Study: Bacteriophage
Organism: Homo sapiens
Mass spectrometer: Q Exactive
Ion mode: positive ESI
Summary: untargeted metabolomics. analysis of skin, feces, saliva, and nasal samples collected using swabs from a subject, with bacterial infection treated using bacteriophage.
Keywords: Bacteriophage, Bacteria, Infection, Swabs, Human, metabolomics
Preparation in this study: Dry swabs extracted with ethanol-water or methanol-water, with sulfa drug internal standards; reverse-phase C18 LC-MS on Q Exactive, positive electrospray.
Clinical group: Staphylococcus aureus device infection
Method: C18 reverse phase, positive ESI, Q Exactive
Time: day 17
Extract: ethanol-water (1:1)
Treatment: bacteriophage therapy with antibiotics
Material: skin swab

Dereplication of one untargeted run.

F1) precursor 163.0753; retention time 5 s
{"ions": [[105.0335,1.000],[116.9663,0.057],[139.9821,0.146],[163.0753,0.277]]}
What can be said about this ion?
The ion is C10H11O2+.
Annotated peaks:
105.0335 C7H5O+ loss of C3H6O
163.0753 C10H11O2+ precursor
Possible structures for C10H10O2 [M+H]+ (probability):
Allyl benzoate, C=CCOC(=O)c1ccccc1, p=40%
Benzoylacetone, CC(=O)CC(=O)c1ccccc1, p=17%
not listed, p=43%

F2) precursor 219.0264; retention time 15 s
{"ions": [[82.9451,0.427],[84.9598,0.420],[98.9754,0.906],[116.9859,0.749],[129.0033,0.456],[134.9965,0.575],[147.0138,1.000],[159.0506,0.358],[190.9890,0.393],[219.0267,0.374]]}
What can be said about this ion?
No confident match or formula.

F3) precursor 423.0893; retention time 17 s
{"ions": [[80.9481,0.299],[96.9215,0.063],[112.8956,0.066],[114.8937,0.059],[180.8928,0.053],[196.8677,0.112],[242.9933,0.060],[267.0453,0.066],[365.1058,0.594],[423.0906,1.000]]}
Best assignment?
No annotation.

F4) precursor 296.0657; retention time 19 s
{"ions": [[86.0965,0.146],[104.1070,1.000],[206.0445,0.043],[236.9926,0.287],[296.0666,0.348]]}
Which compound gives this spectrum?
[M+K]+ of C8H20NO6P: Glycero-3-phosphocholine, C[N+](C)(C)CCOP(=O)([O-])OCC(O)CO. Likely class: Glycerophospholipids.
Annotated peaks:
86.0965 C5H12N+
104.1070 C5H14NO+ choline
236.9926 C5H11KO6P+ from *CCOP(=O)([O-])OCC(O)CO
296.0666 C8H20KNO6P+ precursor
Possible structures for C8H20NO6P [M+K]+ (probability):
Glycero-3-phosphocholine, C[N+](C)(C)CCOP(=O)([O-])OCC(O)CO, p=94%
not listed, p=6%

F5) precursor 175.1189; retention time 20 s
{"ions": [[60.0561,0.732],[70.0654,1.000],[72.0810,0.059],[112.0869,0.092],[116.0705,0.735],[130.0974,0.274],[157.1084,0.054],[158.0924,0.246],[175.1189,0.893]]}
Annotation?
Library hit: Arginine; C6H14N4O2; [M+H]+; N=C(N)NCCCC(N)C(=O)O. Belongs to Organic acids and derivatives / Carboxylic acids and derivatives.
Annotated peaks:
70.0654 C4H8N+ loss of C2H7N3O2
72.0810 C4H10N+ loss of C2H5N3O2
112.0869 C5H10N3+ loss of CH5NO2
116.0705 C5H10NO2+ from *CCCC(N)C(=O)O
130.0974 C5H12N3O+ loss of CH3NO
157.1084 C6H13N4O+ loss of H2O
158.0924 C6H12N3O2+ loss of NH3
175.1189 C6H15N4O2+ precursor

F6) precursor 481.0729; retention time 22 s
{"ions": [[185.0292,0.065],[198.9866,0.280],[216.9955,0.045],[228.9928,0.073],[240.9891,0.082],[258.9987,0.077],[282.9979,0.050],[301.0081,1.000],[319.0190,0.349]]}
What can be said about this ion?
Not annotated.

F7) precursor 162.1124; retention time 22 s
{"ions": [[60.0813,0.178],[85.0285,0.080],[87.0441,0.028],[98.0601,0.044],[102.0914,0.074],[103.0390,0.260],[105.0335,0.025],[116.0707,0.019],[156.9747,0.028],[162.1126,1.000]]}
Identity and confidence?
The ion is C7H16NO3+.
Annotated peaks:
60.0813 C3H10N+ loss of C4H6O3
85.0285 C4H5O2+ loss of C3H11NO
87.0441 C4H7O2+ loss of C3H9NO
98.0601 C5H8NO+ loss of C2H8O2
102.0914 C5H12NO+ loss of C2H4O2
103.0390 C4H7O3+ loss of C3H9N
116.0707 C5H10NO2+ loss of C2H6O
162.1126 C7H16NO3+ precursor

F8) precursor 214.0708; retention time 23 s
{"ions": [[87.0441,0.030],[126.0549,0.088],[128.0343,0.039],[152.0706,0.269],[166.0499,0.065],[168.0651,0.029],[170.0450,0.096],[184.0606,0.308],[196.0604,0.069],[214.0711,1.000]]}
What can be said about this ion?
The ion is C9H12NO5+.
Annotated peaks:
87.0441 C4H7O2+ loss of C5H5NO3
126.0549 C6H8NO2+ loss of C3H4O3
128.0343 C5H6NO3+ loss of C4H6O2
152.0706 C8H10NO2+ loss of CH2O3
166.0499 C8H8NO3+ loss of CH4O2
168.0651 C8H10NO3+ loss of CH2O2
170.0450 C7H8NO4+ loss of C2H4O
184.0606 C8H10NO4+ loss of CH2O
196.0604 C9H10NO4+ loss of H2O
214.0711 C9H12NO5+ precursor

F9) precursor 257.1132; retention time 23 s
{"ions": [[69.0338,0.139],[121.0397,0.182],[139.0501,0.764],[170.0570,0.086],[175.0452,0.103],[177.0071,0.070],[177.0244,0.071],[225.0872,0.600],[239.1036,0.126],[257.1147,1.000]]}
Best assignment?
Likely formula C11H16N2O5 ([M+H]+, ion C11H17N2O5+).
Annotated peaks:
69.0338 C4H5O+ loss of C7H12N2O4
121.0397 C6H5N2O+ loss of C5H12O4
139.0501 C6H7N2O2+ loss of C5H10O3
170.0570 C8H10O4+•
225.0872 C10H13N2O4+ loss of CH4O
239.1036 C11H15N2O4+ loss of H2O
257.1147 C11H17N2O5+ precursor

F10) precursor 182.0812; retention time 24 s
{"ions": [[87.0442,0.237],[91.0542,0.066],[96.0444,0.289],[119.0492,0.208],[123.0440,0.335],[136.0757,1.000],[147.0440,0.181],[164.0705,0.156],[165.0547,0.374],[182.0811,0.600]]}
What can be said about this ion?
[M+H]+ of C9H11NO3. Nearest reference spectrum Tyrosine, NC(Cc1ccc(O)cc1)C(=O)O; the fit is partial, so an isomer is as likely. Class: Organic acids and derivatives / Carboxylic acids and derivatives.
Annotated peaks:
91.0542 C7H7+ loss of C2H5NO3
119.0492 C8H7O+ loss of CH5NO2
123.0440 C7H7O2+ loss of C2H5NO
136.0757 C8H10NO+ loss of CH2O2
147.0440 C9H7O2+ loss of H2O + NH3
165.0547 C9H9O3+ loss of NH3
182.0811 C9H12NO3+ precursor

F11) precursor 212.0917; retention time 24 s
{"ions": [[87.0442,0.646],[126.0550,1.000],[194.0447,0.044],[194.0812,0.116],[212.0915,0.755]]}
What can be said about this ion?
Likely formula C10H13NO4 ([M+H]+, ion C10H14NO4+).
Annotated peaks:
87.0442 C4H7O2+ loss of C6H7NO2
126.0550 C6H8NO2+ loss of C4H6O2
194.0812 C10H12NO3+ loss of H2O
212.0915 C10H14NO4+ precursor
Possible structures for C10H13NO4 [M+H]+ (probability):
4-(3-hydroxy-2-methyl-4-oxo-1-pyridinyl)butanoic acid, Cc1c(O)c(=O)ccn1CCCC(=O)O, p=12%
4-[5-hydroxy-2-(hydroxymethyl)pyridin-1-ium-1-yl]butanoate, O=C([O-])CCC[n+]1cc(O)ccc1CO, p=4%
not listed, p=84%

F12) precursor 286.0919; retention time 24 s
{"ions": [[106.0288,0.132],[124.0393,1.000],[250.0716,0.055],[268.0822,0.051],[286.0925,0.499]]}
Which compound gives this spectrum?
The ion is C12H16NO7+.
Annotated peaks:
106.0288 C6H4NO+ loss of C6H12O6
124.0393 C6H6NO2+ loss of C6H10O5
250.0716 C12H12NO5+ loss of 2 H2O
268.0822 C12H14NO6+ loss of H2O
286.0925 C12H16NO7+ precursor
Possible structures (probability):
Buchananine, O=C(OCC1OC(O)C(O)C(O)C1O)c1cccnc1 as [M+H]+, p=25%
O=CC(O)C(O)C(O)C(O)COC(=O)c1ccncc1 as [M+H]+, p=6%
O=CC(O)C(O)C(O)C(O)COC(=O)c1cccnc1 as [M+H]+, p=5%
N-Glucosylnicotinate, O=C(O)c1ccc[n+](C2OC(CO)C(O)C(O)C2O)c1 as [M]+, p=3%
not listed, p=61%

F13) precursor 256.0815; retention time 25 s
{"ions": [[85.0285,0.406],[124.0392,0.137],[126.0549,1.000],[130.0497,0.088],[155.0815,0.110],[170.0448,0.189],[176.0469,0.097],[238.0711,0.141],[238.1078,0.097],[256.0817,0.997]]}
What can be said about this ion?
The ion is C11H14NO6+.
Annotated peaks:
85.0285 C4H5O2+ loss of C7H9NO4
124.0392 C6H6NO2+ loss of C5H8O4
126.0549 C6H8NO2+ loss of C5H6O4
130.0497 C5H8NO3+ loss of C6H6O3
170.0448 C7H8NO4+ loss of C4H6O2
238.0711 C11H12NO5+ loss of H2O
256.0817 C11H14NO6+ precursor
Possible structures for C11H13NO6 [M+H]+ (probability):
2-(3-hydroxy-2-methyl-4-oxo-1-pyridinyl)pentanedioic acid, Cc1c(O)c(=O)ccn1C(CCC(=O)O)C(=O)O, p=13%
not listed, p=87%

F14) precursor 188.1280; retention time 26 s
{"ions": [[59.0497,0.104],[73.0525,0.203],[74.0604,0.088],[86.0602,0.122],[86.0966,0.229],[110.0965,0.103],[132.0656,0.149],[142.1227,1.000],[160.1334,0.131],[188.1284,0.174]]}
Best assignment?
The ion is C9H18NO3+.
Annotated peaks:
59.0497 C3H7O+ loss of C6H11NO2
74.0604 C3H8NO+ loss of C6H10O2
86.0602 C4H8NO+ loss of C5H10O2
86.0966 C5H12N+ loss of C4H6O3
110.0965 C7H12N+ loss of C2H6O3
132.0656 C5H10NO3+ loss of C4H8
142.1227 C8H16NO+ loss of CH2O2
160.1334 C8H18NO2+ loss of CO
188.1284 C9H18NO3+ precursor
Possible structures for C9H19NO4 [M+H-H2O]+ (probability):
CC(C)CC(NC(C)C(O)O)C(=O)O, p=15%
CCC(C)C(NC(C)C(O)O)C(=O)O, p=3%
not listed, p=82%

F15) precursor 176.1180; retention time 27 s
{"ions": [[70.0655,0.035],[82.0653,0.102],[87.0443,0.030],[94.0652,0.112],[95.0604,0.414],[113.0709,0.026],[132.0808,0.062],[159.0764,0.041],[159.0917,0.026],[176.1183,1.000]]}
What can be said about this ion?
The ion is C10H14N3+.
Annotated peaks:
70.0655 C4H8N+ loss of C6H6N2
82.0653 C5H8N+ loss of C5H6N2
94.0652 C6H8N+ loss of C4H6N2
95.0604 C5H7N2+ loss of C5H7N
132.0808 C9H10N+ loss of CH4N2
159.0917 C10H11N2+ loss of NH3
176.1183 C10H14N3+ precursor

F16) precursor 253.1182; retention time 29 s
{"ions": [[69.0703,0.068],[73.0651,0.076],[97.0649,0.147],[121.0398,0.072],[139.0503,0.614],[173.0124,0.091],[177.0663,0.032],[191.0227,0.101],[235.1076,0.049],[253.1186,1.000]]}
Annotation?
Likely formula C12H16N2O4 ([M+H]+, ion C12H17N2O4+).
Annotated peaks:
69.0703 C5H9+ loss of C7H8N2O4
73.0651 C4H9O+ loss of C8H8N2O3
97.0649 C6H9O+ loss of C6H8N2O3
121.0398 C6H5N2O+ loss of C6H12O3
139.0503 C6H7N2O2+ loss of C6H10O2
177.0663 C9H9N2O2+ loss of C3H8O2
235.1076 C12H15N2O3+ loss of H2O
253.1186 C12H17N2O4+ precursor

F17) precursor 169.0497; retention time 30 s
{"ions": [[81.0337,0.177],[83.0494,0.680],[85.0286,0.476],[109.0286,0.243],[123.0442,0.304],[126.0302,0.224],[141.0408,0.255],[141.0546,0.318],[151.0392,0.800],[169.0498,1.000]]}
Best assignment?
The ion is C8H9O4+.
Annotated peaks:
81.0337 C5H5O+ loss of C3H4O3
83.0494 C5H7O+ loss of C3H2O3
85.0286 C4H5O2+ loss of C4H4O2
109.0286 C6H5O2+ loss of C2H4O2
123.0442 C7H7O2+ loss of CH2O2
126.0302 C6H6O3+•
141.0546 C7H9O3+ loss of CO
151.0392 C8H7O3+ loss of H2O
169.0498 C8H9O4+ precursor

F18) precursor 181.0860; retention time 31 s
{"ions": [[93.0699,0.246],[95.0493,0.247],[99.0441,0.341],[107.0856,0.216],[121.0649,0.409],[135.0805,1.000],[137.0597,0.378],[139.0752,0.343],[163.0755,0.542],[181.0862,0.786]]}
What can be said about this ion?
Likely formula C10H12O3 ([M+H]+, ion C10H13O3+).
Annotated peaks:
93.0699 C7H9+ loss of C3H4O3
95.0493 C6H7O+ loss of C4H6O2
99.0441 C5H7O2+ loss of C5H6O
107.0856 C8H11+ loss of C2H2O3
121.0649 C8H9O+ loss of C2H4O2
135.0805 C9H11O+ loss of CH2O2
137.0597 C8H9O2+ loss of C2H4O
139.0752 C8H11O2+ loss of C2H2O
163.0755 C10H11O2+ loss of H2O
181.0862 C10H13O3+ precursor
Possible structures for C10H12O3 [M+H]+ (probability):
Coniferyl alcohol, COc1cc(C=CCO)ccc1O, p=6%
not listed, p=94%

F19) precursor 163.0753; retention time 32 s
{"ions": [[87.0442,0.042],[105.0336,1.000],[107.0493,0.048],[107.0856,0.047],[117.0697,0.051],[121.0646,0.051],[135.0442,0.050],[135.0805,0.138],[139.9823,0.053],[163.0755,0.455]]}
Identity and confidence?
The ion is C10H11O2+.
Annotated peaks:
87.0442 C4H7O2+ loss of C6H4
105.0336 C7H5O+ loss of C3H6O
107.0493 C7H7O+ loss of C3H4O
107.0856 C8H11+ loss of C2O2
117.0697 C9H9+ loss of CH2O2
121.0646 C8H9O+ loss of C2H2O
135.0442 C8H7O2+ loss of C2H4
135.0805 C9H11O+ loss of CO
163.0755 C10H11O2+ precursor

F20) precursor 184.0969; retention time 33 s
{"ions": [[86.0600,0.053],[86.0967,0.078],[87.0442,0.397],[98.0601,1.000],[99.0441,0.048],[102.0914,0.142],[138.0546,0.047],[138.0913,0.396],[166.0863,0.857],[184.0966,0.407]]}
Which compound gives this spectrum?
The ion is C9H14NO3+.
Annotated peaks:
86.0600 C4H8NO+ loss of C5H6O2
86.0967 C5H12N+ loss of C4H2O3
87.0442 C4H7O2+ loss of C5H7NO
98.0601 C5H8NO+ loss of C4H6O2
99.0441 C5H7O2+ loss of C4H7NO
102.0914 C5H12NO+ loss of C4H2O2
138.0546 C7H8NO2+ loss of C2H6O
138.0913 C8H12NO+ loss of CH2O2
166.0863 C9H12NO2+ loss of H2O
184.0966 C9H14NO3+ precursor
